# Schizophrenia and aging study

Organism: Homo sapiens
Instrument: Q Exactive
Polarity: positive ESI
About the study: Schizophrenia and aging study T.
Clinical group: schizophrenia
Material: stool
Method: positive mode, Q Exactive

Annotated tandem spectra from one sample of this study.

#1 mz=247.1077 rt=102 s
247.1074 : 23 [C13H15N2O3+ (precursor)]
230.0808 : 27 [C13H12NO3+]
229.0971 : 10 [C13H13N2O2+]
224.9268 : 21
207.7916 : 4
202.8946 : 4
202.0869 : 9 [C12H12NO2+]
188.0708 : 50 [C11H10NO2+]
184.0763 : 5 [C12H10NO+]
174.0916 : 9 [C11H12NO+]
170.0601 : 9 [C11H8NO+]
157.0842 : 10
156.0808 : 100 [C11H10N+]
146.0601 : 21 [C9H8NO+]
144.0809 : 12 [C10H10N+]
132.0812 : 5 [C9H10N+]
130.0655 : 6 [C9H8N+]
124.0872 : 23
86.0965 : 5
84.9597 : 8
64.9776 : 5
60.0812 : 24 [C3H10N+]
Best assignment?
Likely formula C13H14N2O3 ([M+H]+, ion C13H15N2O3+). Confidence 0.80.

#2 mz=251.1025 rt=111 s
251.1026 : 100 [C12H15N2O4+ (precursor)]
234.0951 : 7
233.1281 : 6
233.0920 : 50 [C12H13N2O3+]
227.2214 : 6
221.0912 : 5 [C11H13N2O3+]
207.0766 : 33 [C10H11N2O3+]
205.0979 : 6 [C11H13N2O2+]
203.0814 : 9 [C11H11N2O2+]
187.1123 : 6
184.2191 : 5
164.0378 : 9
161.1075 : 8 [C10H13N2+]
122.0273 : 11
99.0255 : 6
98.0965 : 8 [C6H12N+]
Which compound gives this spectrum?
The ion is C12H15N2O4+. Confidence 0.99.

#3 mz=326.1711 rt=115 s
310.1483 : 15
309.1447 : 68 [C15H21N2O5+]
308.1604 : 11 [C15H22N3O4+]
295.2936 : 3
291.1338 : 13 [C15H19N2O4+]
265.1552 : 4 [C14H21N2O3+]
249.1317 : 9
248.1280 : 51 [C14H18NO3+]
236.1281 : 8 [C13H18NO3+]
179.0707 : 9 [C10H11O3+]
138.0635 : 11
137.0600 : 82 [C8H9O2+]
131.0817 : 38 [C5H11N2O2+]
130.0978 : 4 [C5H12N3O+]
127.0393 : 5 [C6H7O3+]
124.1060 : 3
116.0708 : 3
114.0551 : 30 [C5H8NO2+]
113.0709 : 14 [C5H9N2O+]
89.0598 : 4 [C4H9O2+]
70.0654 : 100 [C4H8N+]
58.0656 : 4 [C3H8N+]
Annotation?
The ion is C15H24N3O5+. Confidence 0.97.

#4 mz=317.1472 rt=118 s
317.1470 : 100 [C15H22N2NaO4+ (precursor)]
302.1242 : 4 [C14H19N2NaO4+•]
300.1071 : 3
299.1025 : 18
286.0506 : 2
277.1299 : 12 [C15H19NO4+•]
263.0430 : 3
240.1583 : 3
227.0819 : 4
187.1079 : 5 [C8H15N2O3+]
184.0438 : 2
173.1287 : 6 [C8H17N2O2+]
159.1129 : 19 [C7H15N2O2+]
148.8394 : 2
144.0808 : 3 [C10H10N+]
133.8689 : 2
89.9556 : 2
86.0965 : 4 [C5H12N+]
84.0808 : 3 [C5H10N+]
72.0811 : 6 [C4H10N+]
70.0654 : 2 [C4H8N+]
60.0560 : 3
Which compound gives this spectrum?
The ion is C15H22N2NaO4+. Another ion of the same compound would help confirm this. Confidence 0.96.

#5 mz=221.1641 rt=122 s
221.1648 : 51 [C13H21N2O+ (precursor)]
205.1422 : 13
204.1385 : 100 [C13H18NO+]
178.1231 : 8 [C11H16NO+]
176.0711 : 9
174.9852 : 7
173.8970 : 5
163.0389 : 12
133.0647 : 12 [C9H9O+]
121.0649 : 5 [C8H9O+]
119.0492 : 6 [C8H7O+]
105.0699 : 22 [C8H9+]
102.0915 : 12 [C5H12NO+]
99.0445 : 5
90.9767 : 62
89.0597 : 5
87.0442 : 4
72.0810 : 42 [C4H10N+]
58.0656 : 12 [C3H8N+]
55.0535 : 6 [C4H7+]
What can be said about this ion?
Likely formula C13H20N2O ([M+H]+, ion C13H21N2O+). Confidence 0.95.
Chance of each structure for C13H20N2O [M+H]+: N-(4-aminobutyl)-3-phenylpropanamide, NCCCCNC(=O)CCc1ccccc1 (in silico), p=0.17 | CCN(CCN)CC1COc2ccccc21, p=0.05 | none of these, p=0.78

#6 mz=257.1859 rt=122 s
257.1861 : 44 [C13H25N2O3+ (precursor)]
223.0603 : 5
197.8913 : 4
194.9090 : 4
156.1382 : 20 [C9H18NO+]
140.0709 : 5 [C7H10NO2+]
112.0759 : 4 [C6H10NO+]
102.0914 : 6 [C5H12NO+]
98.0965 : 100 [C6H12N+]
91.9928 : 3
91.8900 : 3
89.0597 : 3
70.0654 : 9 [C4H8N+]
57.0340 : 2
56.9268 : 3
What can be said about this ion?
Likely formula C13H24N2O3 ([M+H]+, ion C13H25N2O3+). Confidence 0.92.

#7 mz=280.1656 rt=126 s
264.1425 : 17
263.1390 : 100 [C14H19N2O3+]
149.0598 : 2
116.0900 : 7
115.0867 : 95 [C5H11N2O+]
108.0525 : 4
107.0492 : 55 [C7H7O+]
98.0601 : 27 [C5H8NO+]
72.0810 : 4 [C4H10N+]
Best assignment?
Likely formula C14H18N2O3 ([M+NH4]+, ion C14H22N3O3+). Confidence 0.71.

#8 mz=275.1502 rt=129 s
275.1504 : 100 [C14H19N4O2+ (precursor)]
258.1706 : 3
258.1443 : 12
257.1397 : 65 [C14H17N4O+]
216.1217 : 5
215.1178 : 36 [C13H15N2O+]
202.1076 : 2
197.8912 : 3
184.0972 : 4
150.0903 : 3
147.1666 : 3
127.0981 : 27 [C5H11N4+]
126.0905 : 3
121.0654 : 3
117.9878 : 8
111.0748 : 3
110.0714 : 33 [C5H8N3+]
109.0763 : 7 [C6H9N2+]
107.0493 : 7 [C7H7O+]
85.0762 : 5 [C4H9N2+]
70.0654 : 4 [C4H8N+]
69.0451 : 6 [C3H5N2+]
Annotation?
The ion is C14H19N4O2+. Confidence 0.97.

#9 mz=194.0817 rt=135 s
194.0815 : 6 [C10H12NO3+ (precursor)]
170.9731 : 19
166.0864 : 49 [C9H12NO2+]
164.0706 : 9 [C9H10NO2+]
149.9617 : 7
148.0757 : 6 [C9H10NO+]
142.9785 : 8
141.9705 : 9
138.0665 : 7
136.0760 : 26 [C8H10NO+]
135.0443 : 13 [C8H7O2+]
131.9512 : 5
125.0235 : 10 [C6H5O3+]
108.0444 : 30 [C6H6NO+]
105.0336 : 7 [C7H5O+]
89.0598 : 14 [C4H9O2+]
87.0441 : 46 [C4H7O2+]
80.0497 : 6 [C5H6N+]
60.0529 : 6
59.0496 : 100 [C3H7O+]
58.0656 : 6 [C3H8N+]
57.0339 : 6 [C3H5O+]
What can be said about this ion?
The ion is C10H12NO3+. Confidence 0.91.

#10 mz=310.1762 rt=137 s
310.1773 : 14 [C15H24N3O4+ (precursor)]
300.6706 : 5
297.1119 : 6
294.1530 : 17
293.1495 : 66 [C15H21N2O4+]
222.1184 : 8
179.0706 : 9 [C10H11O3+]
147.1243 : 22
138.0635 : 7
137.0600 : 100 [C8H9O2+]
130.0979 : 7 [C5H12N3O+]
116.0900 : 5
115.0867 : 87 [C5H11N2O+]
113.0711 : 18 [C5H9N2O+]
112.0870 : 9 [C5H10N3+]
107.0493 : 14 [C7H7O+]
98.0601 : 29 [C5H8NO+]
88.0758 : 11 [C4H10NO+]
72.0810 : 19 [C4H10N+]
71.0688 : 8
70.0654 : 90 [C4H8N+]
60.0560 : 9
Which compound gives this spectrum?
Likely formula C15H23N3O4 ([M+H]+, ion C15H24N3O4+). Confidence 0.75.
Chance of each structure for C15H23N3O4 [M+H]+: COc1cc(CCC(=O)NCCCCNC(N)=O)ccc1O (in silico), p=0.12 | none of these, p=0.88

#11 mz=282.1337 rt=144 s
282.1339 : 14 [C14H20NO5+ (precursor)]
265.0857 : 5
246.1131 : 6 [C14H16NO3+]
210.0892 : 7
188.0706 : 9 [C11H10NO2+]
179.0704 : 93 [C10H11O3+]
157.1084 : 11
138.0636 : 11
137.0600 : 100 [C8H9O2+]
136.0758 : 6 [C8H10NO+]
134.0965 : 7 [C9H12N+]
131.1293 : 10
121.0651 : 30 [C8H9O+]
104.0706 : 33 [C4H10NO2+]
98.0601 : 13 [C5H8NO+]
97.0760 : 5
91.8882 : 8
89.0598 : 8 [C4H9O2+]
87.0442 : 18 [C4H7O2+]
86.0601 : 86 [C4H8NO+]
72.0810 : 13 [C4H10N+]
70.0654 : 20 [C4H8N+]
Annotation?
Likely formula C14H19NO5 ([M+H]+, ion C14H20NO5+). Confidence 0.94.
Chance of each structure for C14H19NO5 [M+H]+: COc1cc(CCC(=O)NCCCC(=O)O)ccc1O, p=0.48 | none of these, p=0.52

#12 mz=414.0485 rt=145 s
216.0633 : 8 [C6H15ClNO5+]
216.0192 : 12 [C6H12Cl2NO3+]
200.9898 : 32
199.9963 : 6
198.9927 : 84 [C6H9Cl2O3+]
198.0531 : 5 [C6H13ClNO4+]
182.9790 : 8
181.0267 : 8 [C6H10ClO4+]
180.9818 : 23 [C6H7Cl2O2+]
163.0157 : 17 [C6H8ClO3+]
162.0317 : 7 [C6H9ClNO2+]
145.0054 : 8 [C6H6ClO2+]
127.0393 : 8 [C6H7O3+]
121.0053 : 17 [C4H6ClO2+]
109.0285 : 5 [C6H5O2+]
97.0285 : 6 [C5H5O2+]
96.0443 : 5
90.9945 : 5 [C3H4ClO+]
85.0285 : 100 [C4H5O2+]
81.0336 : 7 [C5H5O+]
72.0810 : 11
57.0339 : 13 [C3H5O+]
Annotation?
The ion is C12H23Cl3NO8+. Confidence 1.00.

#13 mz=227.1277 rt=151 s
227.1276 : 21 [C12H19O4+ (precursor)]
209.1175 : 46 [C12H17O3+]
192.1102 : 8
191.1069 : 59 [C12H15O2+]
167.1067 : 31 [C10H15O2+]
165.0912 : 11 [C10H13O2+]
163.1116 : 20 [C11H15O+]
150.0994 : 7
149.0962 : 54 [C10H13O+]
145.1013 : 23 [C11H13+]
131.0858 : 47 [C10H11+]
121.1014 : 14
121.0650 : 9
119.0857 : 14 [C9H11+]
111.0442 : 12 [C6H7O2+]
107.0856 : 12
93.0699 : 8 [C7H9+]
90.9766 : 18
85.0649 : 100 [C5H9O+]
79.0544 : 8 [C6H7+]
71.0494 : 14 [C4H7O+]
67.0545 : 10 [C5H7+]
Annotation?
Level 3: C12H18O4 | [M+H]+ | 12-hydroxyjasmonic acid or isomer | O=C(O)CC1CCC(=O)C1CC=CCCO

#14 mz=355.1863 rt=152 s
355.1864 : 97 [C17H27N2O6+ (precursor)]
337.1755 : 15 [C17H25N2O5+]
320.1681 : 9
319.1654 : 71 [C17H23N2O4+]
310.1844 : 12
309.1807 : 64 [C16H25N2O4+]
223.1441 : 16 [C12H19N2O2+]
212.1475 : 15
212.1282 : 41 [C11H18NO3+]
211.1441 : 100 [C11H19N2O2+]
194.1179 : 57 [C11H16NO2+]
167.0814 : 10 [C8H11N2O2+]
166.1227 : 9 [C10H16NO+]
139.0869 : 20 [C7H11N2O+]
114.1027 : 8
98.0964 : 11 [C6H12N+]
98.0600 : 12 [C5H8NO+]
97.0284 : 11 [C5H5O2+]
90.9766 : 14
86.0964 : 18 [C5H12N+]
72.0811 : 22 [C4H10N+]
70.0653 : 42 [C4H8N+]
Which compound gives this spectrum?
Likely formula C17H26N2O6 ([M+H]+, ion C17H27N2O6+). Confidence 0.83.
Chance of each structure for C17H26N2O6 [M+H]+: CC(C)CC1C(=O)N2CCCC2C2(O)OC(C(=O)O)(C(C)C)C(=O)N12, p=0.48 | none of these, p=0.52

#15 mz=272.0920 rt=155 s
272.0916 : 7 [C15H14NO4+ (precursor)]
256.1904 : 5
246.1030 : 2
245.1001 : 17
244.0967 : 100 [C14H14NO3+]
227.0897 : 6
226.0862 : 39 [C14H12NO2+]
200.1076 : 2
199.0950 : 8
198.0917 : 70 [C13H12NO+]
192.9109 : 3
181.0651 : 10 [C13H9O+]
115.0867 : 4
107.0492 : 3
90.9765 : 2
81.0337 : 2
80.0495 : 3
72.0811 : 8
Identity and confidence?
Likely formula C15H13NO4 ([M+H]+, ion C15H14NO4+). Confidence 0.74.
Chance of each structure for C15H13NO4 [M+H]+: O=Cc1ccc2n1C(Cc1ccc(O)cc1)C(=O)OC2, p=0.13 | none of these, p=0.87

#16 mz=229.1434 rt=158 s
212.1366 : 5
211.1330 : 38 [C12H19O3+]
194.1261 : 6
193.1227 : 41 [C12H17O2+]
175.1119 : 15 [C12H15O+]
155.0703 : 23 [C8H11O3+]
152.1151 : 10
151.1118 : 78 [C10H15O+]
147.1170 : 25 [C11H15+]
137.0600 : 9
135.1170 : 11 [C10H15+]
134.1047 : 12
133.1014 : 100 [C10H13+]
131.0856 : 7 [C10H11+]
123.0805 : 7 [C8H11O+]
109.0648 : 8 [C7H9O+]
107.0855 : 8 [C8H11+]
105.0699 : 7 [C8H9+]
93.0699 : 12 [C7H9+]
91.0542 : 8 [C7H7+]
81.0700 : 6 [C6H9+]
69.0702 : 10
Identity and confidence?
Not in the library, but it fragments like 12-hydroxyjasmonic acid (O=C(O)CC1CCC(=O)C1CC=CCCO) offset by +2.0157 = +H2. (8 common, 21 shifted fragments) Ion C12H21O4+, neutral C12H20O4. Treat the relationship as a lead only.

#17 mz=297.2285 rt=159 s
297.2282 : 100 [C15H29N4O2+ (precursor)]
280.2020 : 8 [C15H26N3O2+]
262.1909 : 7 [C15H24N3O+]
238.1801 : 6 [C14H24NO2+]
237.1960 : 9 [C14H25N2O+]
220.1694 : 4 [C14H22NO+]
219.1854 : 6 [C14H23N2+]
154.0862 : 3 [C8H12NO2+]
150.0996 : 2
149.0961 : 7 [C10H13O+]
137.0598 : 3 [C8H9O2+]
131.0858 : 2 [C10H11+]
121.1014 : 4 [C9H13+]
115.0867 : 9 [C5H11N2O+]
114.1027 : 22 [C5H12N3+]
107.0856 : 5 [C8H11+]
98.0601 : 4 [C5H8NO+]
93.0698 : 3 [C7H9+]
81.0699 : 4 [C6H9+]
79.0544 : 2 [C6H7+]
72.0810 : 7 [C4H10N+]
70.0654 : 2 [C4H8N+]
Annotation?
Tentative composition C15H29N4O2+. Confidence 0.63.

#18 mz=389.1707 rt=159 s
389.1708 : 21 [C20H25N2O6+ (precursor)]
353.1492 : 14 [C20H21N2O4+]
343.1658 : 8 [C19H23N2O4+]
307.1431 : 4
257.1292 : 8 [C15H17N2O2+]
255.1126 : 16 [C15H15N2O2+]
246.1328 : 4
246.1124 : 5 [C14H16NO3+]
245.1285 : 37 [C14H17N2O2+]
228.1018 : 15 [C14H14NO2+]
227.1177 : 17 [C14H15N2O+]
210.0916 : 4
167.0342 : 8 [C8H7O4+]
149.0234 : 100 [C8H5O3+]
132.0812 : 3
120.0811 : 8 [C8H10N+]
98.0964 : 13 [C6H12N+]
97.0287 : 5 [C5H5O2+]
86.0965 : 4
71.0858 : 17 [C5H11+]
70.0654 : 16 [C4H8N+]
57.0703 : 12 [C4H9+]
Annotation?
C20H25N2O6+ fits the precursor and fragments; [M+H]+ of C20H24N2O6. Structure not assigned.

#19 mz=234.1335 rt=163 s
218.1104 : 14
217.1070 : 100 [C10H17O5+]
217.0496 : 2
199.0968 : 7 [C10H15O4+]
196.8262 : 2
176.0701 : 2
174.0846 : 4
173.0810 : 49 [C8H13O4+]
155.0703 : 38 [C8H11O3+]
147.0442 : 6
129.0548 : 6 [C6H9O3+]
111.0442 : 28 [C6H7O2+]
97.0647 : 2
93.0699 : 2
89.0597 : 6 [C4H9O2+]
88.0218 : 2
85.0650 : 2
72.0810 : 4
55.0546 : 2
Which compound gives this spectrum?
The ion is C10H20NO5+. Confidence 1.00.

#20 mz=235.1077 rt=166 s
235.1076 : 100 [C12H15N2O3+ (precursor)]
218.1007 : 11
217.0971 : 70 [C12H13N2O2+]
192.0850 : 6
191.0817 : 45 [C10H11N2O2+]
189.1025 : 12 [C11H13N2O+]
173.0812 : 2
173.0713 : 2
161.1072 : 3 [C10H13N2+]
155.0704 : 2
147.0918 : 11 [C9H11N2+]
126.1281 : 2
113.0597 : 5 [C6H9O2+]
86.0966 : 2
What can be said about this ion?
The ion is C12H15N2O3+. Confidence 1.00.

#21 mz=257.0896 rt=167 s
257.0895 : 100 [C12H14N2NaO3+ (precursor)]
240.1587 : 8
212.1278 : 3
211.1444 : 2
183.1130 : 10
177.1274 : 3
168.0893 : 2 [C8H12N2O2+•]
138.0920 : 3 [C8H12NO+]
137.0961 : 2 [C9H13O+]
126.0553 : 3 [C6H8NO2+]
121.1015 : 2 [C9H13+]
116.0706 : 10 [C5H10NO2+]
112.0757 : 2 [C6H10NO+]
102.0912 : 2
98.0600 : 5 [C5H8NO+]
91.8891 : 3
86.0963 : 3
84.0444 : 5 [C4H6NO+]
72.0810 : 8 [C4H10N+]
70.0654 : 8 [C4H8N+]
62.0604 : 2 [C2H8NO+]
55.0547 : 2 [C4H7+]
Identity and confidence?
The ion is C12H14N2NaO3+. Another ion of the same compound would help confirm this. Confidence 0.93.

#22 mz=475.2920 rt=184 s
297.1119 : 2
247.1436 : 3
230.1583 : 13
229.1546 : 100 [C11H21N2O3+]
219.1490 : 10 [C13H19N2O+]
183.1492 : 2
121.0843 : 2
120.0809 : 24 [C8H10N+]
72.0810 : 15 [C4H10N+]
71.0688 : 3
70.0654 : 75 [C4H8N+]
Which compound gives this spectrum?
The ion is C25H39N4O5+. Confidence 1.00.

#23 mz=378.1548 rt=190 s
331.1899 : 6
325.1069 : 8 [C19H17O5+]
316.1258 : 22
315.1225 : 100 [C18H19O5+]
307.0963 : 3
298.1153 : 16
297.1119 : 74 [C18H17O4+]
289.1437 : 4
279.1015 : 5 [C18H15O3+]
269.1173 : 3
265.0857 : 4 [C17H13O3+]
256.1047 : 18
255.1014 : 89 [C16H15O3+]
237.0905 : 3
237.0756 : 11 [C12H13O5+]
224.0787 : 3
223.0753 : 18
219.0651 : 14 [C12H11O4+]
203.0704 : 4
191.0706 : 4
123.0442 : 8 [C7H7O2+]
107.0492 : 41 [C7H7O+]
Which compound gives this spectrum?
Likely formula C19H20O7 ([M+NH4]+, ion C19H24NO7+). Confidence 0.98.

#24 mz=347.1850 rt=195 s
347.1853 : 32 [C20H27O5+ (precursor)]
330.1776 : 14
329.1747 : 80 [C20H25O4+]
311.1646 : 39 [C20H23O3+]
305.1375 : 40 [C17H21O5+]
301.1794 : 20 [C19H25O3+]
287.1275 : 29 [C17H19O4+]
269.1171 : 25 [C17H17O3+]
259.1328 : 64 [C16H19O3+]
241.1221 : 13 [C16H17O2+]
235.1327 : 100 [C14H19O3+]
233.1541 : 14 [C15H21O2+]
217.1225 : 41 [C14H17O2+]
217.0862 : 18 [C13H13O3+]
191.1433 : 18 [C13H19O+]
189.1277 : 18 [C13H17O+]
135.1170 : 18 [C10H15+]
135.0809 : 13 [C9H11O+]
123.0805 : 13 [C8H11O+]
121.1013 : 19 [C9H13+]
83.0857 : 13 [C6H11+]
81.0700 : 21 [C6H9+]
What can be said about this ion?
The ion is C20H27O5+. Confidence 1.00.

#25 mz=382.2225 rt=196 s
365.3160 : 18
363.3000 : 5
348.1885 : 23
347.1852 : 100 [C20H27O5+]
330.1786 : 10
329.1746 : 50 [C20H25O4+]
311.1641 : 10 [C20H23O3+]
305.1379 : 27 [C17H21O5+]
303.1951 : 6 [C19H27O3+]
287.1277 : 16 [C17H19O4+]
277.1436 : 6 [C16H21O4+]
273.1121 : 9
269.1168 : 5 [C17H17O3+]
261.1118 : 4
259.1328 : 28
235.1328 : 31 [C14H19O3+]
233.1536 : 5 [C15H21O2+]
217.1224 : 11 [C14H17O2+]
217.0862 : 6
72.0810 : 19
70.0654 : 6
57.0703 : 4 [C4H9+]
Best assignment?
The ion is C20H32NO6+. Confidence 0.99.
